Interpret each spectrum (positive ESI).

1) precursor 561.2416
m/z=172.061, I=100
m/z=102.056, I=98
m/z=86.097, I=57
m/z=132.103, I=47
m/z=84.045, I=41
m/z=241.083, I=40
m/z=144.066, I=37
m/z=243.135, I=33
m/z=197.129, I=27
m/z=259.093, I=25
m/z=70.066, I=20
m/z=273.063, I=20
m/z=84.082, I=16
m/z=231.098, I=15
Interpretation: Likely formula C23H36N4O12 ([M+H]+, ion C23H37N4O12+). Class: Polypeptides. It comes off at 11.8 min.
Peaks: 70.066 C4H8N+; 84.045 C4H6NO+; 84.082 C5H10N+; 86.097 C5H12N+; 102.056 C4H8NO2+; 132.103 C6H14NO2+; 144.066 C6H10NO3+; 172.061 C7H10NO4+; 197.129 C10H17N2O2+; 231.098 C9H15N2O5+; 241.083 C10H13N2O5+; 243.135 C11H19N2O4+; 259.093 C10H15N2O6+
Possible structures for C23H36N4O12 [M+H]+ (probability): 0.17 CCC(C)C(NC(=O)C(CCC(=O)O)NC(=O)C(CCC(=O)O)NC(=O)C(CCC(=O)O)NC(C)=O)C(=O)O (in silico); 0.83 something else

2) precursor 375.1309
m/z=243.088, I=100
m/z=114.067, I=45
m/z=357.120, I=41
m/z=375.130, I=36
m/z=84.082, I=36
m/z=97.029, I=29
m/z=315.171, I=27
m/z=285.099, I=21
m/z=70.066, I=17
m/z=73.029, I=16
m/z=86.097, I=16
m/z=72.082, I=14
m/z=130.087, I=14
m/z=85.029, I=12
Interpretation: Likely formula C17H18N4O6 ([M+H]+, ion C17H19N4O6+). Class: Pteridines and derivatives. It comes off at 11.8 min.
Peaks: 70.066 C4H8N+; 72.082 C4H10N+; 73.029 C3H5O2+; 84.082 C5H10N+; 85.029 C4H5O2+; 86.097 C5H12N+; 97.029 C5H5O2+; 114.067 C4H8N3O+; 130.087 C6H12NO2+; 243.088 C12H11N4O2+; 285.099 C14H13N4O3+ (loss of C3H6O3); 357.120 C17H17N4O5+ (loss of H2O); 375.130 C17H19N4O6+ precursor
Possible structures for C17H18N4O6 [M+H]+ (probability): 0.26 Vitamin B2 aldehyde, Cc1cc2nc3c(=O)[nH]c(=O)nc-3n(CC(O)C(O)C(O)C=O)c2cc1C; 0.08 Cc1cc2nc3c(=O)[nH]c(=O)nc-3n(CC3OC(O)C(O)C3O)c2cc1C; 0.66 something else

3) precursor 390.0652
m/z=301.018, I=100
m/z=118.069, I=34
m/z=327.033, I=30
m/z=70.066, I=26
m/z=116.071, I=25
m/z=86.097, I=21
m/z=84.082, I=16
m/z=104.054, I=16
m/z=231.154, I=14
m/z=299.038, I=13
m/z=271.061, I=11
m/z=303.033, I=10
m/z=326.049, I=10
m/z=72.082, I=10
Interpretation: Ion C18H16NO7S+; neutral C18H15NO7S, RDBE 12; structure open. It comes off at 11.6 min.
Peaks: 70.066 C4H8N+; 271.061 C15H11O5+; 299.038 C16H11O4S+ (loss of C2H5NO3); 301.018 C15H9O5S+ (loss of C3H7NO2); 303.033 C15H11O5S+ (loss of C3H5NO2); 326.049 C17H12NO4S+ (loss of CH2O2 + H2O); 327.033 C17H11O5S+ (loss of CH5NO2)

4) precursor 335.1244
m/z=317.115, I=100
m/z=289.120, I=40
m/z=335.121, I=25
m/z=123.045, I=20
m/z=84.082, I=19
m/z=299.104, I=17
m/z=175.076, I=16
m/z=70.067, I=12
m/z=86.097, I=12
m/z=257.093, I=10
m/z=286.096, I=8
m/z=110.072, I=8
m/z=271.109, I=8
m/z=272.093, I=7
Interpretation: Ion formula probably C16H19N2O6+. It comes off at 11.8 min.
Peaks: 84.082 C5H10N+; 86.097 C5H12N+; 123.045 C7H7O2+; 175.076 C11H11O2+; 257.093 C14H13N2O3+ (loss of C2H6O3); 271.109 C15H15N2O3+ (loss of CH2O2 + H2O); 272.093 C15H14NO4+ (loss of CH5NO2); 289.120 C15H17N2O4+ (loss of CH2O2); 299.104 C16H15N2O4+ (loss of 2 H2O); 317.115 C16H17N2O5+ (loss of H2O)

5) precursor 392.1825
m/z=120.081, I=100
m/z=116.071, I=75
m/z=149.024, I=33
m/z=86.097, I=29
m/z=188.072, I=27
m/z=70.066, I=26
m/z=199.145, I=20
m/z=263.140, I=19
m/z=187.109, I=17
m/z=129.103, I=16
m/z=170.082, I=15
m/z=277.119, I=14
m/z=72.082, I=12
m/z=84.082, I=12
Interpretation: Likely formula C19H25N3O6 ([M+H]+, ion C19H26N3O6+). Class: Carboxylic acids and derivatives. It comes off at 11.8 min.
Peaks: 70.066 C4H8N+; 72.082 C4H10N+; 84.082 C5H10N+; 86.097 C5H12N+; 116.071 C5H10NO2+; 120.081 C8H10N+; 129.103 C6H13N2O+; 149.024 C8H5O3+; 170.082 C8H12NO3+; 187.109 C8H15N2O3+; 188.072 C11H10NO2+; 199.145 C10H19N2O2+; 263.140 C14H19N2O3+; 277.119 C14H17N2O4+

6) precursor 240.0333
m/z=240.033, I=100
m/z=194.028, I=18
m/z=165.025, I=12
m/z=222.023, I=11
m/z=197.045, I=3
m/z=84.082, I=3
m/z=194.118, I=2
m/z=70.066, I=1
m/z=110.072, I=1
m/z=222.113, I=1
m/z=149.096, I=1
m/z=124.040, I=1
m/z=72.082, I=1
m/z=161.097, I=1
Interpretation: Formula C10H9NO4S ([M+H]+), rings plus double bonds: 7. No structure assigned. It comes off at 11.7 min.
Peaks: 124.040 C6H6NO2+; 165.025 C8H7NOS+•; 194.028 C9H8NO2S+ (loss of CH2O2); 222.023 C10H8NO3S+ (loss of H2O); 240.033 C10H10NO4S+ precursor

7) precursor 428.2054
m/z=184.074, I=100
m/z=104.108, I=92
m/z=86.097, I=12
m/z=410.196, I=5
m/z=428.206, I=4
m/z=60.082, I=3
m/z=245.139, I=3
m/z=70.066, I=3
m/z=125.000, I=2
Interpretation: Lipid LPC 9:1;O2 (C17H34NO9P, [M+H]+); chains and positions are not fixed. It comes off at 11.8 min.
Peaks: 86.097 C5H12N+; 104.108 C5H14NO+; 184.074 C5H15NO4P+; 410.196 C17H33NO8P+ (loss of H2O); 428.206 C17H35NO9P+ precursor

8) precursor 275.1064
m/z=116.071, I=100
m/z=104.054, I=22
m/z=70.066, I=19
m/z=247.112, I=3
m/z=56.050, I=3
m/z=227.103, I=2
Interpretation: Likely formula C11H18N2O4S ([M+H]+, ion C11H19N2O4S+). Class: Carboxylic acids and derivatives. It comes off at 11.8 min.
Peaks: 70.066 C4H8N+; 104.054 C4H10NS+; 116.071 C5H10NO2+
Possible structures for C11H18N2O4S [M+H]+ (probability): 0.23 CSCCC(NC=O)C(=O)N1CCCC1C(=O)O (in silico); 0.77 something else

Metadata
Source given for the study: C57BL/6
Mass spectrometer: Q-Exactive
Study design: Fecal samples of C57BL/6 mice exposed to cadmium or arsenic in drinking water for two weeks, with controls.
This injection: method: nanoLC Q-Exactive positive DDA
Data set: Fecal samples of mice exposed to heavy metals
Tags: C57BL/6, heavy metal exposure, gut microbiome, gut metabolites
